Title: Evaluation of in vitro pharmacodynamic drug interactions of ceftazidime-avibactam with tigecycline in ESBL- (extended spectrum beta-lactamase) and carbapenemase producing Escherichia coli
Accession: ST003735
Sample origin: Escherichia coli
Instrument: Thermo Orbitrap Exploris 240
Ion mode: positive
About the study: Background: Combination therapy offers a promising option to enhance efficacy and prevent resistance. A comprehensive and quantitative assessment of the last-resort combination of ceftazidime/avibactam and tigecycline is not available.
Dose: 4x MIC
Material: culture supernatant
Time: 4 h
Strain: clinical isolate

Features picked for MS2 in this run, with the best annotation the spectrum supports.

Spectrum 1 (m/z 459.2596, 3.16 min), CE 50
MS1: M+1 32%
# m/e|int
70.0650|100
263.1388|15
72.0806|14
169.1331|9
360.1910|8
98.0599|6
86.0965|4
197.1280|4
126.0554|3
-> C24H35N4O5+; most likely C24H34N4O5 as [M+H]+. No structure assigned.
Assigned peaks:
- m/z 360.1910 C19H26N3O4+
- m/z 263.1388 C14H19N2O3+
- m/z 169.1331 C9H17N2O+
- m/z 98.0599 C5H8NO+
- m/z 86.0965 C5H12N+
- m/z 72.0806 C4H10N+
- m/z 70.0650 C4H8N+
Structure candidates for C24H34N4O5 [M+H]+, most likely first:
- 0.22 CC(C)C(N)C(=O)N1CCCC1C(=O)N1CCCC1C(=O)NC(Cc1ccccc1)C(=O)O (in silico)
- 0.78 something else

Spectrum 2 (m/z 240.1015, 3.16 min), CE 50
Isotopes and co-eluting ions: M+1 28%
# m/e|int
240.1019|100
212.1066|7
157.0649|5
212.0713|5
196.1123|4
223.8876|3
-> Composition C15H14NO2+; not identified further.
Assigned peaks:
- m/z 240.1019 C15H14NO2+ (precursor)
- m/z 212.1066 C14H14NO+
- m/z 212.0713 C13H10NO2+
- m/z 196.1123 C14H14N+
- m/z 157.0649 C11H9O+
Structure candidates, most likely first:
- 0.10 3-aminospiro[benzo[c]chromene-6,1'-cyclopropane]-8-ol, Nc1ccc2c(c1)OC1(CC1)c1cc(O)ccc1-2 as [M+H]+
- 0.05 5-(2,3-dihydro-1H-inden-5-yloxy)pyridine-3-carbaldehyde, O=Cc1cncc(Oc2ccc3c(c2)CCC3)c1 as [M+H]+
- 0.03 CCn1c2c(c3cc(C(=O)O)ccc31)CCCC2=O as [M+H-H2O]+
- 0.82 something else

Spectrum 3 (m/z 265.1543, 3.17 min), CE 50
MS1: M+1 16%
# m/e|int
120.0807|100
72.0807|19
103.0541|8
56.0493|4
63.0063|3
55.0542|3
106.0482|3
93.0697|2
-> [M+H]+ of C14H20N2O3. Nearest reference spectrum Phenylalanylvaline, CC(C)C(NC(=O)C(N)Cc1ccccc1)C(=O)O; the fit is partial, so an isomer is as likely. Alternative with the same formula: Valylphenylalanine (CC(C)C(N)C(O)=NC(Cc1ccccc1)C(=O)O).
Assigned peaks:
- m/z 120.0807 C8H10N+
- m/z 103.0541 C8H7+
- m/z 72.0807 C4H10N+
- m/z 56.0493 C3H6N+

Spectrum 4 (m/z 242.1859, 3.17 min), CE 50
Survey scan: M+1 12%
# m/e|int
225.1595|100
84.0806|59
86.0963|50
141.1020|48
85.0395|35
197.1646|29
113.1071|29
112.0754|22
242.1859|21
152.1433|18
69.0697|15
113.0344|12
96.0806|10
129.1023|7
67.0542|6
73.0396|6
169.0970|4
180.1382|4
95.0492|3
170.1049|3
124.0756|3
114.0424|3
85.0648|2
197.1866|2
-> C12H24N3O2+; most likely C12H23N3O2 as [M+H]+. No structure assigned.
Assigned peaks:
- m/z 242.1859 C12H24N3O2+ (precursor)
- m/z 225.1595 C12H21N2O2+
- m/z 197.1646 C11H21N2O+
- m/z 169.0970 C8H13N2O2+
- m/z 152.1433 C10H18N+
- m/z 141.1020 C7H13N2O+
- m/z 129.1023 C6H13N2O+
- m/z 113.1071 C6H13N2+
- m/z 113.0344 C4H5N2O2+
- m/z 112.0754 C6H10NO+
- m/z 96.0806 C6H10N+
- m/z 86.0963 C5H12N+
- m/z 85.0395 C3H5N2O+
- m/z 84.0806 C5H10N+
- m/z 73.0396 C2H5N2O+
- m/z 69.0697 C5H9+
- m/z 67.0542 C5H7+
Structure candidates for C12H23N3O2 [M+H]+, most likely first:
- 0.34 3-(4-aminobutyl)-6-(2-methylpropyl)piperazine-2,5-dione, CC(C)CC1NC(=O)C(CCCCN)NC1=O
- 0.12 3-(4-aminobutyl)-6-[(2S)-butan-2-yl]piperazine-2,5-dione, CCC(C)C1NC(=O)C(CCCCN)NC1=O (in silico)
- 0.54 something else

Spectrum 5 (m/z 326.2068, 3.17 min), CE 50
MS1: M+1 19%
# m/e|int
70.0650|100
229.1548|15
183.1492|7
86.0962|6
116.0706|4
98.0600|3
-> C16H28N3O4+; most likely C16H27N3O4 as [M+H]+. No structure assigned.
Assigned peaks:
- m/z 229.1548 C11H21N2O3+
- m/z 183.1492 C10H19N2O+
- m/z 86.0962 C5H12N+
- m/z 70.0650 C4H8N+
Structure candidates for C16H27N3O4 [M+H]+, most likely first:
- 0.16 Pro-Ile-Pro, CCC(C)C(NC(=O)C1CCCN1)C(=O)N1CCCC1C(=O)O
- 0.08 Ile-Pro-Pro, CCC(C)C(N)C(=O)N1CCCC1C(=O)N1CCCC1C(=O)O
- 0.07 Pro-Leu-Pro, CC(C)CC(NC(=O)C1CCCN1)C(=O)N1CCCC1C(=O)O
- 0.69 something else

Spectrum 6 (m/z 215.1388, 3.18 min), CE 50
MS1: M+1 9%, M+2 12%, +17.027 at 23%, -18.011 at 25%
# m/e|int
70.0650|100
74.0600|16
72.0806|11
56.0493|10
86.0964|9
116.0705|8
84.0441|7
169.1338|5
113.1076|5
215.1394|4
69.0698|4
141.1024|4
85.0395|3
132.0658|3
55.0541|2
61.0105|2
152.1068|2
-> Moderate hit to H-Pro-Val-OH, CC(C)C(NC(=O)C1CCCN1)C(=O)O; C10H18N2O3 as [M+H]+. The formula is firmer than the structure.
Assigned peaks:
- m/z 215.1394 C10H19N2O3+ (precursor)
- m/z 169.1338 C9H17N2O+
- m/z 116.0705 C5H10NO2+
- m/z 86.0964 C5H12N+
- m/z 84.0441 C4H6NO+
- m/z 74.0600 C3H8NO+
- m/z 72.0806 C4H10N+
- m/z 70.0650 C4H8N+
- m/z 69.0698 C5H9+
- m/z 55.0541 C4H7+

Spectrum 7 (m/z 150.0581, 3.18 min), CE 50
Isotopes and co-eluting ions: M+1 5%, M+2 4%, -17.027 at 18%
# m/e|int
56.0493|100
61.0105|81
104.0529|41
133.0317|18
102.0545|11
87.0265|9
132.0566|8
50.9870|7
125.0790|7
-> Putatively Methionine (C5H11NO2S, [M+H]+): CSCCC(N)C(=O)O.
Assigned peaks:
- m/z 133.0317 C5H9O2S+
- m/z 104.0529 C4H10NS+
- m/z 102.0545 C4H8NO2+
- m/z 61.0105 C2H5S+
- m/z 56.0493 C3H6N+

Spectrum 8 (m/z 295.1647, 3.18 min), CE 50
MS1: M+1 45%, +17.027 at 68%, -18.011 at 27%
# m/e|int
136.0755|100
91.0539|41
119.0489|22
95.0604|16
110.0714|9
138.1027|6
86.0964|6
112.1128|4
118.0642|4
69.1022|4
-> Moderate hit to H-Tyr-Ile-OH, CCC(C)C(NC(=O)C(N)Cc1ccc(O)cc1)C(=O)O; C15H22N2O4 as [M+H]+. The formula is firmer than the structure. The isomer H-Tyr-Leu-OH (CC(C)CC(NC(=O)C(N)Cc1ccc(O)cc1)C(=O)O) fits about as well.
Assigned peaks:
- m/z 136.0755 C8H10NO+
- m/z 119.0489 C8H7O+
- m/z 118.0642 C8H8N+
- m/z 95.0604 C5H7N2+
- m/z 91.0539 C7H7+
- m/z 86.0964 C5H12N+

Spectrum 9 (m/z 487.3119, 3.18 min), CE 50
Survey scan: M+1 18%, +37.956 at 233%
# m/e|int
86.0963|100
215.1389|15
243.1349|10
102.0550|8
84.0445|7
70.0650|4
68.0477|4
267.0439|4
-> Composition C23H43N4O7+; not identified further.
Assigned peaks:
- m/z 215.1389 C10H19N2O3+
- m/z 102.0550 C4H8NO2+
- m/z 86.0963 C5H12N+
- m/z 84.0445 C4H6NO+
- m/z 70.0650 C4H8N+

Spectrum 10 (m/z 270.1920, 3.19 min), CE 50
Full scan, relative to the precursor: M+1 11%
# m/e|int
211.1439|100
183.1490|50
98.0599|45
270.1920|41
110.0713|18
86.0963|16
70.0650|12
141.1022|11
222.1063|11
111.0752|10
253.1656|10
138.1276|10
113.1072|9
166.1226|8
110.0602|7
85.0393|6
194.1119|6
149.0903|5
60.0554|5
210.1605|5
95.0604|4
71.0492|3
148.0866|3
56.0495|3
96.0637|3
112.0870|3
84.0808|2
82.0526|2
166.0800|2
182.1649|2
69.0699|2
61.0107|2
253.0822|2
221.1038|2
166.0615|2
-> C12H24N5O2+; most likely C12H23N5O2 as [M+H]+. No structure assigned. Class: Carboxylic acids and derivatives.
Assigned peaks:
- m/z 270.1920 C12H24N5O2+ (precursor)
- m/z 253.1656 C12H21N4O2+
- m/z 211.1439 C11H19N2O2+
- m/z 210.1605 C11H20N3O+
- m/z 183.1490 C10H19N2O+
- m/z 166.1226 C10H16NO+
- m/z 141.1022 C7H13N2O+
- m/z 138.1276 C9H16N+
- m/z 113.1072 C6H13N2+
- m/z 110.0713 C5H8N3+
- m/z 110.0602 C6H8NO+
- m/z 98.0599 C5H8NO+
- m/z 86.0963 C5H12N+
- m/z 85.0393 C3H5N2O+
- m/z 70.0650 C4H8N+
Structure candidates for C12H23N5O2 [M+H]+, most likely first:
- 0.44 cyclo(L-Leu-Arg), CC(C)CC1NC(=O)C(CCCNC(=N)N)NC1=O
- 0.07 CCC(C)C1NC(=O)C(CCCNC(=N)N)NC1=O (in silico)
- 0.49 something else

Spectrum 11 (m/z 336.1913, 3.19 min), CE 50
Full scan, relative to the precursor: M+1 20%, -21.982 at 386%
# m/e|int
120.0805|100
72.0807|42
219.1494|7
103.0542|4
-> C17H26N3O4+; most likely C17H25N3O4 as [M+H]+. No structure assigned.
Assigned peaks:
- m/z 219.1494 C13H19N2O+
- m/z 120.0805 C8H10N+
- m/z 72.0807 C4H10N+
Structure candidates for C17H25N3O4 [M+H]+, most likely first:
- 0.12 Phe-Val-Ala, CC(NC(=O)C(NC(=O)C(N)Cc1ccccc1)C(C)C)C(=O)O
- 0.08 Val-Phe-Ala, CC(NC(=O)C(Cc1ccccc1)NC(=O)C(N)C(C)C)C(=O)O
- 0.80 something else

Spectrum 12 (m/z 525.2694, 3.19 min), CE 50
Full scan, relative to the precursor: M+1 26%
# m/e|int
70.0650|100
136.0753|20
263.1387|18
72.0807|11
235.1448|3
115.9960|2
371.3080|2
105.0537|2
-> Composition C28H37N4O6+; not identified further.
Assigned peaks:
- m/z 263.1387 C14H19N2O3+
- m/z 136.0753 C8H10NO+
- m/z 72.0807 C4H10N+
- m/z 70.0650 C4H8N+
Structure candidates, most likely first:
- 0.08 CC(C)C(NC(=O)C(N)Cc1ccc(O)cc1)C(=O)N1CCCC1C(=O)NC(Cc1ccccc1)C(=O)O as [M+H]+ (in silico)
- 0.04 Prolylyphenylalanine, O=C(O)C(Cc1ccccc1)NC(=O)C1CCCN1 as [2M+H]+
- 0.88 something else
